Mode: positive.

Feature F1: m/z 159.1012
97.064/21.8 = C6H9O+ (loss of C2H6O2);99.080/17.9 = C6H11O+ (loss of C2H4O2);123.083/17.2;130.122/8.2;141.057/9.0;141.091/100.0 = C8H13O2+ (loss of H2O);141.958/11.5;142.093/13.9;147.068/7.6;159.102/9.7 = precursor
What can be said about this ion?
Composition C8H15O3+; not identified further. Estimated probability 0.97. Retention 138 s.

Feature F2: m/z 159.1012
81.072/7.1;83.053/8.4;95.086/16.7 = C7H11+ (loss of CH2O2 + H2O);97.064/32.8;99.080/9.8 = C6H11O+ (loss of C2H4O2);123.079/10.3;139.055/7.3;141.091/100.0 = C8H13O2+ (loss of H2O);142.094/16.3;159.100/19.4
What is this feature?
Composition C8H15O3+; not identified further. Estimated probability 0.98. Retention 141 s.

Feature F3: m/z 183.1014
97.064/6.7;99.044/9.3 = C5H7O2+ (loss of C5H8O);109.101/7.1 = C8H13+ (loss of C2H2O3);123.081/14.4 = C8H11O+ (loss of C2H4O2);125.059/13.6 = C7H9O2+ (loss of C3H6O);137.096/9.9 = C9H13O+ (loss of CH2O2);147.082/7.5;165.091/37.5 = C10H13O2+ (loss of H2O);167.106/6.5;183.101/100.0 = precursor
Which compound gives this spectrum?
Composition C10H15O3+; not identified further. Estimated probability 1.00. Retention 153 s.

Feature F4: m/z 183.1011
93.070/6.8 = C7H9+ (loss of C3H6O3);123.079/17.6;125.060/23.5 = C7H9O2+ (loss of C3H6O);137.094/9.1;155.071/7.9 = C8H11O3+ (loss of C2H4);155.106/10.2 = C9H15O2+ (loss of CO);165.091/37.8 = C10H13O2+ (loss of H2O);166.091/7.1;167.106/6.1;183.101/100.0 = precursor
Best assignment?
C10H15O3+; most likely C10H14O3 as [M+H]+. No structure assigned. Estimated probability 0.91. Retention 154 s.

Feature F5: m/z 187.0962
95.084/23.6;99.045/11.5 = C5H7O2+ (loss of C4H8O2);123.080/100.0 = C8H11O+ (loss of CH2O2 + H2O);141.089/15.9;151.075/23.6 = C9H11O2+ (loss of 2 H2O);169.086/56.6 = C9H13O3+ (loss of H2O);170.102/11.0;170.115/13.7;171.061/12.4;187.096/91.3 = precursor
Which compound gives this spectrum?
Composition C9H15O4+; not identified further. Estimated probability 0.98. Retention 180 s.

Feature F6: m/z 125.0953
93.043/10.6;95.083/7.4;97.062/7.5;107.085/69.5 = C8H11+ (loss of H2O);108.045/6.7;108.085/7.8;125.096/100.0 = precursor
Best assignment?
C8H13O+; most likely C8H12O as [M+H]+. No structure assigned. Estimated probability 0.92. Retention 181 s.

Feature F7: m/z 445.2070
175.074/4.4;187.111/4.0 = C13H15O+;193.086/9.8 = C11H13O3+;217.122/6.6 = C14H17O2+;247.133/27.0 = C15H19O3+;265.144/100.0 = C15H21O4+;266.147/20.0
What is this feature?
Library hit: CC(C=CC1(O)C2(C)COC1(C)CC(OC1OC(CO)C(O)C(O)C1O)C2)=CC(=O)O; C21H32O10; [M+H]+. Isomers are not excluded. Compound class: Lipids and lipid-like molecules > Prenol lipids. Retention 181 s.

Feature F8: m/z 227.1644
109.101/16.0 = C8H13+;123.080/26.9 = C8H11O+;127.076/20.5 = C7H11O2+;127.112/20.0 = C8H15O+;149.131/17.5;151.111/44.0 = C10H15O+ (loss of C3H8O2);153.089/17.7;191.143/23.1 = C13H19O+ (loss of 2 H2O);209.154/100.0 = C13H21O2+ (loss of H2O);227.164/33.1 = precursor
What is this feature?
Composition C13H23O3+; not identified further. Estimated probability 1.00. Retention 187 s.

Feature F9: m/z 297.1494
99.044/13.5 = C5H7O2+;111.079/12.4;211.075/84.1 = C14H11O2+ (loss of C5H10O);212.082/14.0;225.090/27.3 = C15H13O2+ (loss of C4H8O);237.088/20.2;241.086/21.3 = C15H13O3+ (loss of C4H8);279.140/100.0 = C19H19O2+ (loss of H2O);280.139/12.6;295.195/14.5
Annotation?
Composition C19H21O3+; not identified further. Estimated probability 0.97. Retention 188 s.
Chance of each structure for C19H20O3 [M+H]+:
Cryptotanshinone, CC1COC2=C1C(=O)C(=O)c1c2ccc2c1CCCC2(C)C (0.06)
CC1CC2=C(O1)c1ccc3c(c1C(=O)C2=O)CCCC3(C)C (0.04)
something else (0.90)

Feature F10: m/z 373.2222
109.102/21.2 = C8H13+;133.100/23.6;135.116/24.7 = C10H15+;137.095/34.4;138.099/10.8;177.163/13.5 = C13H21+;191.141/30.2;193.158/36.1 = C13H21O+;209.154/24.0 = C13H21O2+;211.169/100.0 = C13H23O2+
Best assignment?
C19H33O7+; most likely C19H32O7 as [M+H]+. No structure assigned. Estimated probability 0.95. Retention 195 s.

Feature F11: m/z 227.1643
99.044/10.3 = C5H7O2+;109.101/32.6 = C8H13+;123.079/14.5;127.075/9.2 = C7H11O2+;127.111/68.0 = C8H15O+;151.111/20.4 = C10H15O+ (loss of C3H8O2);191.143/18.5 = C13H19O+ (loss of 2 H2O);209.154/100.0 = C13H21O2+ (loss of H2O);210.157/12.0;227.164/68.3 = precursor
What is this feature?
Composition C13H23O3+; not identified further. Estimated probability 1.00. Retention 201 s.

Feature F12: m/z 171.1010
85.029/30.5 = C4H5O2+ (loss of C5H10O);87.045/19.8 = C4H7O2+ (loss of C5H8O);97.101/43.1 = C7H13+ (loss of C2H2O3);107.085/65.2 = C8H11+ (loss of CH2O2 + H2O);109.062/18.4;125.095/100.0 = C8H13O+ (loss of CH2O2);141.005/20.7;153.090/50.6 = C9H13O2+ (loss of H2O);155.108/33.1;171.103/67.2 = precursor
Identity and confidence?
Composition C9H15O3+; not identified further. Estimated probability 0.98. Retention 201 s.

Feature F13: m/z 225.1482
99.043/53.0 = C5H7O2+;137.096/30.0 = C9H13O+ (loss of C4H8O2);139.111/24.2 = C9H15O+ (loss of C4H6O2);149.096/26.2 = C10H13O+ (loss of C3H8O2);167.105/18.4;189.127/21.7 = C13H17O+ (loss of 2 H2O);207.138/100.0 = C13H19O2+ (loss of H2O);208.140/21.6;209.152/28.8;225.147/97.5 = precursor
Identity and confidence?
Composition C13H21O3+; not identified further. Estimated probability 0.98. Retention 208 s.

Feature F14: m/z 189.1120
97.100/25.9 = C7H13+ (loss of C2H4O4);101.096/5.4 = C6H13O+ (loss of C3H4O3);107.084/5.1;125.095/36.5 = C8H13O+ (loss of CH2O2 + H2O);126.099/3.7;130.086/4.0;143.106/5.6 = C8H15O2+ (loss of CH2O2);171.101/83.4 = C9H15O3+ (loss of H2O);172.104/5.2;189.112/100.0 = precursor
Best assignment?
C9H16O4, seen as [M+H]+. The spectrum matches Azelaic acid, C(CCCC(=O)O)CCCC(=O)O (MSI level 2). Shorthand FA 9:1;O2. Belongs to Fatty Acyls. Retention 209 s.

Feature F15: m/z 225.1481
99.044/16.3 = C5H7O2+;123.079/11.8;137.095/15.2;149.096/18.0 = C10H13O+ (loss of C3H8O2);165.127/11.6 = C11H17O+ (loss of C2H4O2);167.105/12.4;207.137/100.0 = C13H19O2+ (loss of H2O);209.116/16.5;209.153/14.2;225.148/77.7 = precursor
What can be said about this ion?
C13H21O3+; most likely C13H20O3 as [M+H]+. No structure assigned. Estimated probability 0.92. Retention 210 s.

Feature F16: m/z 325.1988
121.100/17.5 = C9H13+;123.080/24.2 = C8H11O+;125.096/20.1 = C8H13O+;205.123/18.1 = C13H17O2+;223.132/15.1;291.190/22.6;307.189/17.3 = C16H28NaO4+ (loss of H2O);309.206/23.2;323.150/22.7;325.198/100.0 = precursor
What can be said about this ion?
Composition C16H30NaO5+; not identified further. Another ion of the same compound would help confirm this. Estimated probability 0.91. Retention 214 s.

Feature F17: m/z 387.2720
178.120/12.1 = C9H17NNaO+;205.131/100.0 = C10H18N2NaO+;206.134/15.9
Annotation?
Composition C20H36N4NaO2+; not identified further. Estimated probability 0.98. Retention 219 s.

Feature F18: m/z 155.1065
85.029/8.7 = C4H5O2+ (loss of C5H10);93.069/8.8;95.085/53.6 = C7H11+ (loss of C2H4O2);99.044/6.3 = C5H7O2+ (loss of C4H8);109.100/34.6 = C8H13+ (loss of CH2O2);113.058/13.5;119.086/15.0 = C9H11+ (loss of 2 H2O);127.111/5.6 = C8H15O+ (loss of CO);137.095/39.8 = C9H13O+ (loss of H2O);155.106/100.0 = precursor
Identity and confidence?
Composition C9H15O2+; not identified further. Estimated probability 1.00. Retention 230 s.

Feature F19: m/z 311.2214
127.112/47.9 = C8H15O+;155.106/34.6 = C9H15O2+;165.127/28.9 = C11H17O+;189.126/37.9;193.158/56.2 = C13H21O+;209.111/24.8;211.169/100.0 = C13H23O2+;275.198/55.9;293.212/73.6 = C18H29O3+ (loss of H2O);311.222/82.6 = precursor
Which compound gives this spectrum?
Composition C18H31O4+; not identified further. Estimated probability 0.99. Retention 246 s.

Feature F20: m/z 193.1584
93.070/13.4 = C7H9+;107.086/14.9 = C8H11+ (loss of C5H10O);107.105/7.6;133.102/18.2 = C10H13+ (loss of C3H8O);134.104/8.3;135.116/100.0 = C10H15+ (loss of C3H6O);136.120/14.9;175.148/39.9 = C13H19+ (loss of H2O);176.151/12.2;193.158/33.0 = precursor
Annotation?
Composition C13H21O+; not identified further. Estimated probability 0.98. Retention 253 s.
Chance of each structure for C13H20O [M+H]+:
Ionone, CC(=O)C=CC1C(C)=CCCC1(C)C (0.44)
1-(3-methyl-6-prop-1-en-2-ylcyclohex-2-en-1-yl)propan-2-one, C=C(C)C1CCC(C)=CC1CC(C)=O (0.05)
something else (0.51)

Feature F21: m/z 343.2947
240.232/100.0 = C15H30NO+;241.235/14.1;343.295/15.8 = precursor
What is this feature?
Composition C19H39N2O3+; not identified further. Class: Carboxylic acids and derivatives. Estimated probability 1.00. Retention 296 s.

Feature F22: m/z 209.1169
127.073/8.1;133.102/11.2 = C10H13+ (loss of C2H4O3);147.041/12.1;151.065/9.0;153.053/7.9;163.078/8.1;168.076/55.1;194.093/100.0 = C11H14O3+•;195.098/14.1;209.117/82.7 = precursor
Best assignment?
Composition C12H17O3+; not identified further. Estimated probability 0.97. Retention 305 s.
Chance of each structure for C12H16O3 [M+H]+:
Elemicin, C=CCc1cc(OC)c(OC)c(OC)c1 (0.23)
gamma-Asarone, C=CCc1cc(OC)c(OC)cc1OC (0.16)
alpha-Asarone, CC=Cc1cc(OC)c(OC)cc1OC (0.10)
Isoelemicin, CC=Cc1cc(OC)c(OC)c(OC)c1 (0.08)
1,3,5-trimethoxy-2-prop-2-enylbenzene, C=CCc1c(OC)cc(OC)cc1OC (0.03)
something else (0.40)

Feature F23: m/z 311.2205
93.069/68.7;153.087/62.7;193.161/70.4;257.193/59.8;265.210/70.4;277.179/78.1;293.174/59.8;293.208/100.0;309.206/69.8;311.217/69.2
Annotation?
No annotation. Retention 320 s.

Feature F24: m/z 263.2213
89.059/85.0;107.071/15.1 = C4H11O3+;113.131/18.8 = C8H17+;133.085/44.6;134.089/15.9;151.096/100.0 = C6H15O4+;152.098/9.7;157.159/15.1 = C10H21O+;201.184/11.5 = C12H25O2+ (loss of C2H6O2);263.222/55.2 = precursor
What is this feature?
C14H31O4+; most likely C14H30O4 as [M+H]+. No structure assigned. Class: Organooxygen compounds. Estimated probability 0.95. Retention 326 s.
Chance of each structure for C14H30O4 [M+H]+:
2-[2-(2-octoxyethoxy)ethoxy]ethanol, CCCCCCCCOCCOCCOCCO (0.50)
2-[2-[2-(2-ethylhexoxy)ethoxy]ethoxy]ethanol, CCCCC(CC)COCCOCCOCCO (0.04)
something else (0.46)

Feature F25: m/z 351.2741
89.059/54.2 = C4H9O2+;113.132/13.6 = C8H17+;133.086/53.9 = C6H13O3+;157.159/12.6 = C10H21O+;177.111/19.5 = C8H17O4+;195.120/10.8;201.184/28.1 = C12H25O2+;239.148/66.9 = C10H23O6+;240.154/8.9;351.274/100.0 = precursor
What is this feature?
C18H39O6+; most likely C18H38O6 as [M+H]+. No structure assigned. Class: Organooxygen compounds. Estimated probability 0.96. Retention 330 s.
Chance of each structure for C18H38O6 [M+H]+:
3,6,9,12,15-Pentaoxatricosan-1-ol, CCCCCCCCOCCOCCOCCOCCOCCO (0.27)
something else (0.73)

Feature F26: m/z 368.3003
89.059/18.8 = C4H9O2+;133.085/16.4 = C6H13O3+;157.158/7.7 = C10H21O+;177.110/13.7;201.186/6.4 = C12H25O2+;239.149/4.9 = C10H23O6+;268.263/13.2 = C17H34NO+;351.274/100.0 = C18H39O6+ (loss of NH3);352.279/17.4;368.302/11.0 = precursor
Identity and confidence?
C18H42NO6+; most likely C18H38O6 as [M+NH4]+. No structure assigned. Class: Organooxygen compounds. Estimated probability 0.94. Retention 330 s.
Chance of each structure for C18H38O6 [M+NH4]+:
3,6,9,12,15-Pentaoxatricosan-1-ol, CCCCCCCCOCCOCCOCCOCCOCCO (0.27)
CCC(C)CCCCOCCOCCOCCOCCOCCO (0.08)
CC(C)CCCCCOCCOCCOCCOCCOCCO (0.05)
CCCCC(C)CCOCCOCCOCCOCCOCCO (0.04)
something else (0.56)

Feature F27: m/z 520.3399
104.106/23.4 = C5H14NO+;105.109/3.7;184.073/82.5 = C5H15NO4P+;185.076/6.6;258.108/5.6 = C8H21NO6P+;337.271/4.0;502.327/4.0 = C26H49NO6P+ (loss of H2O);520.340/100.0 = precursor
Which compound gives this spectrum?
Level 3: LPC 18:2 | C26H50NO7P | [M+H]+. Retention 358 s.

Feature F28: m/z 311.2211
91.055/4.9 = C7H7+;109.101/4.7 = C8H13+;125.097/5.5 = C8H13O+;211.132/10.6 = C12H19O3+;265.216/4.9 = C17H29O2+ (loss of CH2O2);275.201/8.3 = C18H27O2+ (loss of 2 H2O);277.216/4.8;293.212/100.0 = C18H29O3+ (loss of H2O);294.215/14.4;295.220/5.8
Annotation?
Composition C18H31O4+; not identified further. Estimated probability 0.97. Retention 360 s.

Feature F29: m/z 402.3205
114.055/7.2 = C5H8NO2+;127.077/6.1;128.073/9.0;144.065/28.0 = C6H10NO3+;146.083/7.2;320.296/17.1 = C21H38NO+ (loss of CH6O4);336.293/6.5;384.311/21.4 = C22H42NO4+ (loss of H2O);385.316/10.4;402.321/100.0
What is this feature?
Tentative composition C22H44NO5+. Estimated probability 0.75. Retention 360 s.

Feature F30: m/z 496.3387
104.106/37.3;107.071/9.7 = C4H11O3+;125.000/10.2 = C2H6O4P+;184.073/65.8 = C5H15NO4P+;225.145/9.4;247.227/22.3 = C14H31O3+;313.228/14.7;478.325/9.8;479.335/12.7;496.339/100.0 = precursor
Which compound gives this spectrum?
Level 3: LPC 16:0 | C24H50NO7P | [M+H]+. Retention 373 s.

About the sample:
Listed for the study as a whole: Homo sapiens, environmental samples
Mass spectrometer: maXis
Preparation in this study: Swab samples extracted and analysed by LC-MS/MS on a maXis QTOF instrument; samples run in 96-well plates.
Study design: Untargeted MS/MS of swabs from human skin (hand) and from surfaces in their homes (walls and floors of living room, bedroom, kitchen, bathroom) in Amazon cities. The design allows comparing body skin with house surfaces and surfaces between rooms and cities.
Material: house wall surface
Dataset: Amazon skin and environmental samples
